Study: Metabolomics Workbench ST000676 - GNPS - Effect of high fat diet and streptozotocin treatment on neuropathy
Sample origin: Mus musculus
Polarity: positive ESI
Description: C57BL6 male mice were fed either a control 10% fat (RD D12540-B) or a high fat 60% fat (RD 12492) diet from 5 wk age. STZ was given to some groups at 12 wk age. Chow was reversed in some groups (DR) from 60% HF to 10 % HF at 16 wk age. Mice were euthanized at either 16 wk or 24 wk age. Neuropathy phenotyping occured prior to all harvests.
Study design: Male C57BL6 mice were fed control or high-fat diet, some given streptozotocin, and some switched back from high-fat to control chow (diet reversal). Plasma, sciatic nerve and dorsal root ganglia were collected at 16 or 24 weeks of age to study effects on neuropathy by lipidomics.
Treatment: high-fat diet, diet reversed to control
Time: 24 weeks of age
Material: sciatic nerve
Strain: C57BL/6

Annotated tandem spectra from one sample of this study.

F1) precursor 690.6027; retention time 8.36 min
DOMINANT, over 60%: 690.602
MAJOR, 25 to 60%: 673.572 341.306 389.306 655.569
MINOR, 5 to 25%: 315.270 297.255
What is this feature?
Lipid: DG 18:0_22:4 (C43H76O5, [M+NH4]+).
Fragment ions: 690.602 C43H80NO5+ (precursor); 673.572 C43H77O5+ loss of NH3; 655.569 C43H75O4+ loss of H2O + NH3; 389.306 C25H41O3+; 341.306 C21H41O3+; 297.255 C22H33+

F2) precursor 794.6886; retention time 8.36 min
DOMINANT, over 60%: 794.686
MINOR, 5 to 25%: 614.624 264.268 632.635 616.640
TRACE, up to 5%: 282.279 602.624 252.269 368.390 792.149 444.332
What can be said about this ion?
C48H92NO7+; most likely C48H93NO8 as [M+H-H2O]+. No structure assigned. Likely class: Sphingolipids.
Fragment ions: 794.686 C48H92NO7+ (precursor); 632.635 C42H82NO2+; 616.640 C42H82NO+; 614.624 C42H80NO+; 602.624 C41H80NO+; 444.332 C24H46NO6+; 368.390 C24H50NO+; 282.279 C18H36NO+; 264.268 C18H34N+; 252.269 C17H34N+

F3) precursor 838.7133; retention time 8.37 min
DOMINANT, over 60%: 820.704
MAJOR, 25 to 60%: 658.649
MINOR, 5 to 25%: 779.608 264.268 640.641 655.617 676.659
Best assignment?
C50H96NO8+; most likely C50H95NO8 as [M+H]+. No structure assigned. Likely class: Sphingolipids.
Fragment ions: 820.704 C50H94NO7+ loss of H2O; 676.659 C44H86NO3+; 658.649 C44H84NO2+; 640.641 C44H82NO+; 264.268 C18H34N+

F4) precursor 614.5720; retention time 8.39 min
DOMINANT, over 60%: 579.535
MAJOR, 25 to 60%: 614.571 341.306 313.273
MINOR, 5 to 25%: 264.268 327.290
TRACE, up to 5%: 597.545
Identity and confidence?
Level 3: DG 16:0_18:0 | C37H72O5 | [M+NH4]+. Branching and the place of the chain on the backbone are not determined.
Fragment ions: 614.571 C37H76NO5+ (precursor); 597.545 C37H73O5+ loss of NH3; 579.535 C37H71O4+ loss of H2O + NH3; 341.306 C21H41O3+; 327.290 C20H39O3+; 313.273 C19H37O3+; 264.268 C18H34N+

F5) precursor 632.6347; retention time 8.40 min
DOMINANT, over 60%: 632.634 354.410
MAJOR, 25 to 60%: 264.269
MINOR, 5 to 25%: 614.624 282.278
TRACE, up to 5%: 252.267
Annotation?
The ion is C42H82NO2+. Likely class: Sphingolipids.
Fragment ions: 632.634 C42H82NO2+ (precursor); 614.624 C42H80NO+ loss of H2O; 354.410 C24H52N+; 282.278 C18H36NO+; 264.269 C18H34N+; 252.267 C17H34N+

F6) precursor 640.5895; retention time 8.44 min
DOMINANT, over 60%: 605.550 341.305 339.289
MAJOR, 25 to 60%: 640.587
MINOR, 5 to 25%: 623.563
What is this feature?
Head-group and chain ions give diacylglycerol: DG 18:0_18:1, C39H74O5, [M+NH4]+. Chain lengths come from the fragments; sn-positions and double-bond positions are open.
Fragment ions: 640.587 C39H78NO5+ (precursor); 623.563 C39H75O5+ loss of NH3; 605.550 C39H73O4+ loss of H2O + NH3; 341.305 C21H41O3+; 339.289 C21H39O3+

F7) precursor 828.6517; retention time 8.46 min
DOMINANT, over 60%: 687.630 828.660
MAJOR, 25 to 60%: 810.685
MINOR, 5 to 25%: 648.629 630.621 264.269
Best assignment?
[M+H]+ of PE 42:2, C47H90NO8P (rule-based lipid annotation).
Fragment ions: 687.630 C45H83O4+; 648.629 C42H82NO3+; 264.269 C18H34N+

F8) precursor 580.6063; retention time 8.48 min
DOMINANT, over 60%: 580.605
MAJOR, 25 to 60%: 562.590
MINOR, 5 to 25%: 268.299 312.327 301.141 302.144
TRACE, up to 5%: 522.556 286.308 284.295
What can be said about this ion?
C38H78NO2+; most likely C38H77NO2 as [M+H]+. No structure assigned.
Fragment ions: 580.605 C38H78NO2+ (precursor); 562.590 C38H76NO+ loss of H2O; 312.327 C20H42NO+; 286.308 C18H40NO+; 284.295 C18H38NO+; 268.299 C18H38N+
Ranked candidates for C38H77NO2 [M+H]+: N-[(2S,3R)-3-hydroxyoctadecan-2-yl]icosanamide, CCCCCCCCCCCCCCCCCCCC(=O)NC(C)C(O)CCCCCCCCCCCCCCC: 29%; N-(1-hydroxyoctadecan-2-yl)icosanamide, CCCCCCCCCCCCCCCCCCCC(=O)NC(CO)CCCCCCCCCCCCCCCC: 10%; not listed: 61%

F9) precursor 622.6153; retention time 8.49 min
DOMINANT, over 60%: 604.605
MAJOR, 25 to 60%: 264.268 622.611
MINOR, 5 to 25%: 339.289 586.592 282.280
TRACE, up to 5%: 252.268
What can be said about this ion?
Fragments are those of a ceramide. Mass fits Cer 18:1;O2/22:0, C40H79NO3, as [M+H]+. Double-bond positions are not determined.
Fragment ions: 622.611 C40H80NO3+ (precursor); 604.605 C40H78NO2+ loss of H2O; 586.592 C40H76NO+ loss of 2 H2O; 339.289 C21H39O3+; 282.280 C18H36NO+; 264.268 C18H34N+; 252.268 C17H34N+

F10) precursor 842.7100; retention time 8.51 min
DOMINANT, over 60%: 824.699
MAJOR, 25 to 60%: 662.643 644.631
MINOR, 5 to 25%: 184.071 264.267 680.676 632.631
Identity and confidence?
C49H96NO9+; most likely C49H95NO9 as [M+H]+. No structure assigned. Likely class: Sphingolipids.
Fragment ions: 824.699 C49H94NO8+ loss of H2O; 662.643 C43H84NO3+; 644.631 C43H82NO2+; 632.631 C42H82NO2+; 264.267 C18H34N+; 184.071 C9H12O4+•

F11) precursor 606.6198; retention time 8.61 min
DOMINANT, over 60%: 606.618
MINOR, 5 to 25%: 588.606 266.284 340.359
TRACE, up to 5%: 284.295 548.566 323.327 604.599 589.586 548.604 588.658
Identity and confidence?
The ion is C40H80NO2+. Likely class: Sphingolipids.
Fragment ions: 606.618 C40H80NO2+ (precursor); 588.606 C40H78NO+ loss of H2O; 340.359 C22H46NO+; 284.295 C18H38NO+; 266.284 C18H36N+

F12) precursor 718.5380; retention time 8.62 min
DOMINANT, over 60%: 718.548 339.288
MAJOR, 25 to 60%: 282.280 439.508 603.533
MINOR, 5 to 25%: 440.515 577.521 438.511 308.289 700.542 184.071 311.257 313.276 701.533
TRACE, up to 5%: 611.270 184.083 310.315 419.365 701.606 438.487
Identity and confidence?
The ion is C39H77NO8P+. Likely class: Glycerophospholipids.
Fragment ions: 577.521 C37H69O4+; 419.365 C24H52O3P+; 339.288 C21H39O3+; 311.257 C19H35O3+; 282.280 C18H36NO+
